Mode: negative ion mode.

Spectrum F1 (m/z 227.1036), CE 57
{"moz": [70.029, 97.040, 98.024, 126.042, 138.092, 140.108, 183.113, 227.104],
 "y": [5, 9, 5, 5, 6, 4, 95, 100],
 "ann": ["C3H4NO-", "C4H5N2O-", "C4H4NO2-", "", "C8H12NO- loss of C2H3NO3", "C8H14NO- loss of C2HNO3", "C9H15N2O2- loss of CO2", "C10H15N2O4- precursor"]}
Assignment: The ion is C10H15N2O4-. Class: Carboxylic acids and derivatives. May be an in-source fragment. (p = 1.00). RT 1.2 min.

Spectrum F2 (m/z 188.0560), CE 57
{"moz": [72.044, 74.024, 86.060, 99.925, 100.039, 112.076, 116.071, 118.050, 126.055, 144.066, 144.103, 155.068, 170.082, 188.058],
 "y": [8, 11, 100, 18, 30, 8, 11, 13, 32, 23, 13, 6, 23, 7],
 "ann": ["C3H6NO-", "C2H4NO2-", "C4H8NO-", "", "C4H6NO2- loss of C3H4O3", "", "C5H10NO2- loss of C2O3", "C4H8NO3- loss of C3H2O2", "C6H8NO2- loss of CH2O3", "C6H10NO3- loss of CO2", "", "", "", ""]}
Assignment: The ion is C7H10NO5-. (p = 1.00). RT 1.3 min.

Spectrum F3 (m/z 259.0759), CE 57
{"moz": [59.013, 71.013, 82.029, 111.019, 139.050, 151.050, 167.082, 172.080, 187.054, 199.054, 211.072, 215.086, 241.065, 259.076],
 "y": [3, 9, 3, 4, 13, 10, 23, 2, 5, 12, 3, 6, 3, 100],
 "ann": ["C2H3O2-", "C3H3O2-", "C4H4NO-", "C4H3N2O2-", "C6H7N2O2-", "C7H7N2O2-", "C8H11N2O2- loss of C2H4O2S", "C8H14NOS- loss of C2HNO3", "C7H11N2O2S- loss of C3H4O2", "C8H11N2O2S- loss of C2H4O2", "C9H11N2O4- loss of CH4S", "C9H15N2O2S- loss of CO2", "C10H13N2O3S- loss of H2O", "C10H15N2O4S- precursor"]}
Assignment: The ion is C10H15N2O4S-. (p = 1.00). RT 1.1 min.

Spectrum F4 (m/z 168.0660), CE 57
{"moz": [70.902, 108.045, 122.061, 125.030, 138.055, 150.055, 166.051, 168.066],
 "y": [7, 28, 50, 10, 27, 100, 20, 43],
 "ann": ["", "C6H6NO- loss of C2H4O2", "C7H8NO- loss of CH2O2", "", "C7H8NO2- loss of CH2O", "C8H8NO2- loss of H2O", "", "C8H10NO3- precursor"]}
Assignment: [M-H]-, C8H11NO3, Cc1ncc(CO)c(CO)c1O, pyridoxine [level 2]. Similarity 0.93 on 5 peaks. RT 1.1 min.

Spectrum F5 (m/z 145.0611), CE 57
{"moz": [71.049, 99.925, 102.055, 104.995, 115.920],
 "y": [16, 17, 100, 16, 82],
 "ann": ["C4H7O- loss of CH2N2O2", "", "C4H8NO2- loss of HNCO", "", ""]}
Assignment: Likely formula C5H10N2O3 ([M-H]-, ion C5H9N2O3-). (p = 0.96). RT 1.2 min.
Possible structures for C5H10N2O3 [M-H]- (probability): 4-Ureido-butyric acid, NC(=O)NCCCC(=O)O (18%) | 2-(carbamoylamino)butanoic acid, CCC(NC(N)=O)C(=O)O (4%) | something else (78%)

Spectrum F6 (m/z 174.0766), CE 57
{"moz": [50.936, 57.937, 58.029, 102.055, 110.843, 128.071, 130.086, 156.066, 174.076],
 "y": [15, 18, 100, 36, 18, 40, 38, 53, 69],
 "ann": ["", "", "C2H4NO-", "C4H8NO2- loss of C3H4O2", "", "C6H10NO2- loss of CH2O2", "C6H12NO2- loss of CO2", "C7H10NO3- loss of H2O", "C7H12NO4- precursor"]}
Assignment: The ion is C7H12NO4-. (p = 1.00). RT 1.1 min.

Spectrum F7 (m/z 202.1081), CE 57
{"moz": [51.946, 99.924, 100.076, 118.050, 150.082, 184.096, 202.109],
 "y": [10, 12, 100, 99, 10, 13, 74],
 "ann": ["", "", "C5H10NO-", "C4H8NO3- loss of C5H8O", "", "C9H14NO3- loss of H2O", "C9H16NO4- precursor"]}
Assignment: Likely formula C9H17NO4 ([M-H]-, ion C9H16NO4-). (p = 0.99). RT 1.1 min.
Possible structures for C9H17NO4 [M-H]- (probability): 2-hydroxy-4-(3-methylbutanoylamino)butanoic acid, CC(C)CC(=O)NCCC(O)C(=O)O (10%) | 2-hydroxy-4-(pentanoylamino)butanoic acid, CCCCC(=O)NCCC(O)C(=O)O (6%) | 4-hydroxy-2-(pentanoylamino)butanoic acid, CCCCC(=O)NC(CCO)C(=O)O (in silico) (4%) | something else (80%)

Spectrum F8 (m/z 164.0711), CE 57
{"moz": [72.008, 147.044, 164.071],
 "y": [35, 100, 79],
 "ann": ["C2H2NO2- loss of C7H8", "C9H7O2- loss of NH3", "C9H10NO2- precursor"]}
Assignment: C9H11NO2, seen as [M-H]-; assigned to Phenylalanine, NC(Cc1ccccc1)C(=O)O. (p = 0.93). RT 1.3 min.
Possible structures for C9H11NO2 [M-H]- (probability): Phenylalanine, NC(Cc1ccccc1)C(=O)O (93%) | something else (7%)

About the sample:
Mass spectrometer: Thermo Q Exactive HF hybrid Orbitrap
Medium: Brain Heart Infusion
Dose: 20 µM
Run type: medium control
Material: bacterial growth medium
Run details: chromatography: HILIC; ACQUITY UPLC BEH Amide (150 x 2.1mm,1.7um); sample source: bacterial growth media
Title: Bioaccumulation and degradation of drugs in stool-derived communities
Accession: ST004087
